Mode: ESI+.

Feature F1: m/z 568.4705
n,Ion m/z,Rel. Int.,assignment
1,135.1160,17,
2,147.1154,26,
3,149.1322,12,
4,161.1318,32,
5,165.0905,31,
6,175.1477,17,
7,183.1014,89,C10H15O3+
8,189.1633,11,
9,203.1787,13,
10,215.1787,14,
11,233.2269,13,
12,243.2105,23,
13,257.2252,14,
14,259.2417,16,
15,287.2725,16,
16,369.3513,999,C27H45+ loss of C10H17NO3
17,551.4443,127,C37H59O3+ loss of NH3
18,568.4695,104,C37H62NO3+ precursor
Identity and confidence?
Tentative composition C37H62NO3+. Likely class: Steroids and steroid derivatives. Observed at 7.5 min.

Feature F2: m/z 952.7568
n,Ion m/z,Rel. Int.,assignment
1,293.2109,17,C18H29O3+
2,313.2738,11,C19H37O3+
3,325.2160,8,
4,337.2713,12,C19H38NaO3+
5,573.4864,8,
6,575.5001,232,C35H68NaO4+
7,577.5172,23,
8,599.5005,63,C37H68NaO4+
9,601.5161,82,C37H70NaO4+
10,605.4743,17,C35H66NaO6+
11,606.4783,13,
12,607.4783,11,
13,613.4789,10,C37H66NaO5+
14,625.5150,25,C39H70NaO4+
15,629.4732,21,C37H66NaO6+
16,631.4901,18,C37H68NaO6+
17,635.4651,19,C39H64NaO5+
18,637.4810,54,C39H66NaO5+
19,653.4750,16,C39H66NaO6+
20,655.4902,26,
21,661.4790,59,
22,679.4915,20,C41H68NaO6+
23,795.6060,9,
24,899.7103,58,
25,917.7198,168,
26,934.7405,15,
27,935.7259,61,
28,952.7530,999,C57H103NNaO8+ precursor
What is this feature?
Ion formula C57H103NNaO8+; adduct and structure open. Another ion of the same compound would help confirm this. Observed at 8.6 min.

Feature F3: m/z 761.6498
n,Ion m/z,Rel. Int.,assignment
1,59.0621,107,
2,124.9998,84,C2H6O4P+
3,184.0734,600,C5H15NO4P+
4,185.0744,102,
5,217.1789,31,C12H25O3+
6,219.1734,213,C15H23O+
7,368.3277,61,
8,369.3473,195,C22H45N2O2+
9,632.3362,54,
10,688.3627,84,
11,688.4108,28,
12,701.6418,85,
13,744.4604,87,
14,761.6507,999,C43H90N2O6P+ precursor
Annotation?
Level 3: SM 38:0;O2 | C43H89N2O6P | [M+H]+. Observed at 10.0 min.

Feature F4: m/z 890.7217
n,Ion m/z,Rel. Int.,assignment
1,277.2159,12,
2,279.2318,34,
3,313.2713,15,
4,545.4523,19,
5,569.4559,12,
6,571.4737,15,
7,573.4850,15,
8,575.5016,154,C37H67O4+
9,577.5172,426,C37H69O4+
10,579.5289,41,
11,589.4773,65,
12,590.4837,10,
13,591.4965,521,C37H67O5+
14,593.5078,68,
15,599.5003,36,
16,603.5324,37,
17,615.4998,10,
18,616.5015,33,
19,617.5115,999,C39H69O5+
20,619.5247,28,
21,855.7385,80,
22,873.7505,896,
Annotation?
Tentative composition C57H96NO6+. Observed at 9.6 min.

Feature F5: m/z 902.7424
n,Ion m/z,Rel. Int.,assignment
1,261.2199,11,
2,275.2003,10,
3,291.1973,7,
4,293.2092,8,
5,369.3500,9,
6,575.5025,114,C37H67O4+
7,576.5046,27,
8,577.5171,20,C37H69O4+
9,585.4889,24,C38H65O4+
10,587.4844,27,
11,589.5143,27,
12,597.4849,18,
13,599.5019,23,C39H67O4+
14,603.4589,14,
15,605.4745,50,
16,611.4641,28,
17,629.4747,95,C39H65O6+
18,631.4802,6,
19,646.4952,10,
20,771.6141,20,C48H83O7+ loss of C7H17NO
21,773.6304,9,
22,815.6920,6,
23,849.7212,12,
24,867.7346,409,C55H97NO6+•
25,884.7469,7,
26,885.7142,56,C55H97O8+ loss of NH3
27,899.8848,7,
28,902.7405,999,C55H100NO8+ precursor
Which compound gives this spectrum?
Ion formula C55H100NO8+; adduct and structure open. Likely class: Glycerolipids. Observed at 9.2 min.

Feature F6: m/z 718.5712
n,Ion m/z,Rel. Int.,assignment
1,135.1159,16,
2,147.1168,29,
3,149.1342,17,
4,161.1328,24,
5,184.0721,10,
6,189.1661,12,
7,203.1782,11,
8,215.1795,15,
9,219.2107,10,
10,229.1956,16,
11,233.2247,25,
12,243.2094,30,
13,257.2228,12,
14,259.2438,14,
15,287.2748,15,
16,315.1942,45,
17,333.2047,182,
18,367.3315,14,
19,368.1749,21,
20,369.3511,999,
21,370.3541,11,
22,383.3657,26,
23,683.5372,621,
24,701.5516,234,C45H74NaO4+ loss of NH3
25,718.5755,395,C45H77NNaO4+ precursor
What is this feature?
Ion formula C45H77NNaO4+; adduct and structure open. Another ion of the same compound would help confirm this. Observed at 8.7 min.

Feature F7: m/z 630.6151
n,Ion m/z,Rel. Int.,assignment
1,252.2623,11,
2,262.2525,81,C18H32N+
3,264.2679,134,C18H34N+
4,280.2614,12,
5,282.2797,26,C18H36NO+
6,390.3605,7,
7,600.6093,7,C41H78NO+ loss of CH2O
8,612.4830,7,
9,612.6022,115,
10,630.6133,999,C42H80NO2+ precursor
Best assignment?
Level 3: Cer 42:2;O2 | C42H81NO3 | [M+H-H2O]+. Sum composition; the individual chains are not resolved. Observed at 9.6 min.

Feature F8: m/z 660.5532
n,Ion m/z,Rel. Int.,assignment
1,95.0871,13,
2,121.0993,15,
3,145.1007,12,
4,159.1159,13,
5,175.1484,12,
6,185.1345,17,
7,187.1507,13,
8,189.1599,20,
9,203.1796,47,C15H23+
10,215.1760,12,
11,247.2439,11,
12,265.2525,22,
13,269.2270,67,C20H29+
14,271.2386,17,
15,287.2368,105,C20H31O+
16,295.2408,14,
17,313.2750,129,C19H37O3+
18,337.2736,94,C21H37O3+
19,339.2878,776,C21H39O3+
20,361.2724,132,C23H37O3+
21,363.2924,18,
22,369.3533,86,C27H45+
23,387.2903,50,C25H39O3+
24,541.4401,11,
25,551.4758,14,
26,625.5168,618,C41H69O4+ loss of H2O + NH3
27,643.5284,534,C41H71O5+ loss of NH3
28,660.5532,999,C41H74NO5+ precursor
What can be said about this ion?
Lipid: DG 38:5 (C41H70O5, [M+NH4]+). Observed at 7.6 min.

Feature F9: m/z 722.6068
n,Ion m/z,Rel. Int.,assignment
1,135.1167,20,
2,147.1168,29,
3,149.1321,14,
4,161.1325,35,
5,175.1474,21,
6,189.1632,16,
7,203.1789,14,
8,215.1790,15,
9,219.2102,10,
10,229.1944,11,
11,233.2257,17,
12,243.2104,27,
13,247.2418,11,
14,257.2258,18,
15,259.2415,19,
16,273.2556,12,
17,287.2730,18,
18,301.2159,55,C20H29O2+
19,319.2268,95,C20H31O3+
20,367.3341,10,
21,368.1723,10,
22,369.3506,999,C27H45+
23,669.5563,24,
24,687.5693,116,C47H75O3+ loss of H2O + NH3
25,704.5953,19,
26,705.5775,29,
27,722.6042,261,C47H80NO4+ precursor
Best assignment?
Ion formula C47H80NO4+; adduct and structure open. Observed at 8.6 min.

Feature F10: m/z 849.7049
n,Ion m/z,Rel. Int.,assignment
1,184.0733,108,C5H15NO4P+
2,762.6011,999,C42H85NO8P+ loss of C5H13N
3,791.6320,14,
4,832.6069,11,
Annotation?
Ion formula C47H98N2O8P+; adduct and structure open. Observed at 7.2 min.

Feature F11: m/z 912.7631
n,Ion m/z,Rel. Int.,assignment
1,179.1431,31,C12H19O+
2,267.2107,15,
3,277.2169,176,C18H29O2+
4,283.2061,23,
5,285.2209,34,
6,313.2737,18,
7,337.2739,15,
8,339.2869,15,
9,351.2528,12,
10,551.5026,41,
11,575.5023,267,
12,576.5049,14,
13,577.5178,225,
14,589.4791,24,
15,591.4946,18,
16,595.4687,35,
17,597.4851,62,
18,599.5013,21,
19,601.5182,559,C39H69O4+
20,613.4815,650,C39H65O5+
21,615.4969,515,C39H67O5+
22,621.4864,130,
23,639.4949,36,
24,859.7150,14,
25,877.7255,628,
26,894.7485,18,
27,895.7350,999,C57H99O7+ loss of NH3
28,912.7596,548,C57H102NO7+ precursor
Which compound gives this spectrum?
Level 3: C57H98O7 | [M+NH4]+ | TG 54:6;O or isomer. Observed at 9.3 min.

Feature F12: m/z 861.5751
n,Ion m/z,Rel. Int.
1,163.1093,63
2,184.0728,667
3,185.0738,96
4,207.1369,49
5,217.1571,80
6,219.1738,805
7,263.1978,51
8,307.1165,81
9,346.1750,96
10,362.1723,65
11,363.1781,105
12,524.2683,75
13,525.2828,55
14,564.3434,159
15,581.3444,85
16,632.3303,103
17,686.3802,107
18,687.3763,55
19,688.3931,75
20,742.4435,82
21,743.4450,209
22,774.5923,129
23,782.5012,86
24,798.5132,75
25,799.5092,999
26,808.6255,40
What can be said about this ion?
No annotation. Observed at 6.6 min.

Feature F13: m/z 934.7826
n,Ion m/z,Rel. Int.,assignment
1,264.2686,12,C18H34N+
2,293.2297,6,
3,311.2366,9,C22H31O+
4,337.2755,6,
5,575.5027,9,C37H67O4+
6,587.4994,15,
7,589.5165,183,C38H69O4+
8,599.4932,5,
9,601.5170,25,C39H69O4+
10,612.6039,21,
11,613.5181,14,C40H69O4+
12,615.5314,20,
13,635.4999,23,
14,637.5157,38,
15,639.5303,6,
16,647.5008,32,C43H67O4+
17,649.5156,23,
18,852.7106,22,C54H94NO6+ loss of C6H10
19,899.7491,5,
20,916.8442,103,
21,917.7522,47,
22,934.7825,999,C60H104NO6+ precursor
What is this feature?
Ion formula C60H104NO6+; adduct and structure open. Observed at 10.2 min.

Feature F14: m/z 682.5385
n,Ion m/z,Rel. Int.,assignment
1,133.1017,23,C10H13+
2,147.1176,26,C11H15+
3,161.1304,17,
4,163.1518,25,
5,189.1642,15,
6,201.1650,21,
7,203.1795,18,
8,209.1343,15,
9,223.1451,15,
10,227.1770,17,
11,243.2078,16,
12,269.2239,24,
13,293.2339,36,C15H33O5+
14,311.2386,64,C22H31O+
15,319.2601,14,
16,337.2759,366,C21H37O3+
17,339.2835,18,
18,361.2734,80,C23H37O3+
19,369.3506,50,C27H45+
20,385.2693,51,
21,385.2984,16,
22,397.3793,31,
23,521.4583,26,C33H61O4+ loss of C10H11NO
24,647.5013,538,C43H67O4+ loss of H2O + NH3
25,647.5815,15,
26,665.4547,26,
27,665.5123,354,C43H69O5+ loss of NH3
28,682.5405,999,C43H72NO5+ precursor
What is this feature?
Tentative composition C43H72NO5+. Observed at 7.2 min.

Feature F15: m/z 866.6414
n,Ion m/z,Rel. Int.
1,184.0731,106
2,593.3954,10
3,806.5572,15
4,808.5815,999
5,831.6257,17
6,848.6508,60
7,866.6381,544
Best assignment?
No annotation. Observed at 6.4 min.

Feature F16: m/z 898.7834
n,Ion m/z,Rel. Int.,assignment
1,245.2263,29,
2,261.2211,31,
3,263.2372,81,C18H31O+
4,265.2519,35,
5,319.2623,23,
6,337.2732,49,C21H37O3+
7,339.2892,53,C21H39O3+
8,525.4661,20,
9,573.4866,18,
10,575.5008,89,C37H67O4+
11,576.5053,18,
12,577.5074,26,
13,578.5204,17,
14,579.5213,18,
15,597.5793,20,
16,599.4993,846,
17,601.5142,999,
18,603.1213,17,
19,603.5286,178,
20,617.5090,18,
21,625.5140,89,
22,627.5299,34,
23,769.6332,17,
24,783.6533,16,
25,863.7440,110,
26,881.7528,796,
27,895.8911,71,
28,898.7777,874,C57H104NO6+ precursor
What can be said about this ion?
Precursor ion composition C57H104NO6+; no structure assigned. Observed at 10.3 min.

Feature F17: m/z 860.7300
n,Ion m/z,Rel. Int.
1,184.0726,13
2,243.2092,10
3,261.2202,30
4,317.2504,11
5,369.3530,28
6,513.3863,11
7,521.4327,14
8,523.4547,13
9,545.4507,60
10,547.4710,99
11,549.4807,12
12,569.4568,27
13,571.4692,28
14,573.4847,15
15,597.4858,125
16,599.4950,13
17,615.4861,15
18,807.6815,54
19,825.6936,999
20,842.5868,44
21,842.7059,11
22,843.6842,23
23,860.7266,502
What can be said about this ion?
Unassigned. Observed at 8.7 min.

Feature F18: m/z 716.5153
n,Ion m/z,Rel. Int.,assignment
1,161.1321,20,
2,175.1444,25,
3,184.0730,491,C5H15NO4P+
4,356.9902,24,
5,369.3504,220,C27H45+
6,370.3532,21,
7,383.3272,127,
8,383.3648,43,
9,384.3315,109,
10,397.3667,72,C25H49O3+
11,454.2886,20,
12,575.5016,999,C37H67O4+ loss of C2H8NO4P
13,698.4800,25,
14,698.5266,66,
15,699.4819,33,
16,699.5565,58,
Identity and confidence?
Ion formula C39H75NO8P+; adduct and structure open. Observed at 6.4 min.

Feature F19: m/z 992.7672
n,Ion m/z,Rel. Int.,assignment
1,88.1134,11,
2,337.2705,14,
3,339.2989,12,
4,351.2179,14,C20H31O5+
5,369.3384,23,C23H45O3+
6,369.3542,64,C27H45+
7,589.4370,47,C35H59NO6+•
8,601.5112,11,
9,623.5137,28,C37H69NO6+•
10,631.5520,11,
11,647.5053,152,C43H67O4+
12,649.5059,23,C42H67NO4+•
13,665.5104,21,
14,671.4967,86,
15,671.5279,24,
16,693.5359,12,
17,719.6044,12,
18,932.6678,17,
19,957.7697,14,
20,957.8045,42,
21,957.8358,17,
22,968.7394,10,
23,975.7188,24,
24,975.7604,23,
25,975.7821,12,
26,975.8158,58,
27,989.5641,14,
28,992.7751,999,C65H102NO6+ precursor
Which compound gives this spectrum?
Ion formula C65H102NO6+; adduct and structure open. Observed at 9.9 min.

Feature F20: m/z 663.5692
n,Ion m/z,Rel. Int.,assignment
1,135.1223,12,
2,147.1207,12,
3,149.1301,17,
4,161.1374,16,
5,175.1520,24,
6,179.1755,11,
7,215.1785,20,
8,229.1980,14,
9,233.2283,22,
10,243.2076,34,
11,247.2502,14,
12,257.2241,20,
13,273.2591,42,C20H33+
14,277.2178,50,C18H29O2+
15,295.2247,167,
16,299.2701,16,
17,369.3510,999,C27H45+
18,383.3316,55,C27H43O+
19,495.2634,62,
20,495.2845,22,
21,551.3148,26,
22,562.3962,47,
23,576.4200,28,
24,607.3801,17,
25,607.4018,36,
26,645.6504,23,
27,646.6569,14,
28,663.5714,446,C45H75O3+ precursor
Which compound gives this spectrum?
Ion formula C45H75O3+; adduct and structure open. Another ion of the same compound would help confirm this. Observed at 9.9 min.

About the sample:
Source: Rattus norvegicus
Material: plasma
Time: 52 weeks of diet
Genotype: low capacity runner
Method: reversed phase LC-QTOF
Treatment: ad libitum feeding
Feeding state: Fast
Project: Metabolomics Workbench ST000758 - GNPS - Effects of caloric restriction in HCR/LCR rats
MassIVE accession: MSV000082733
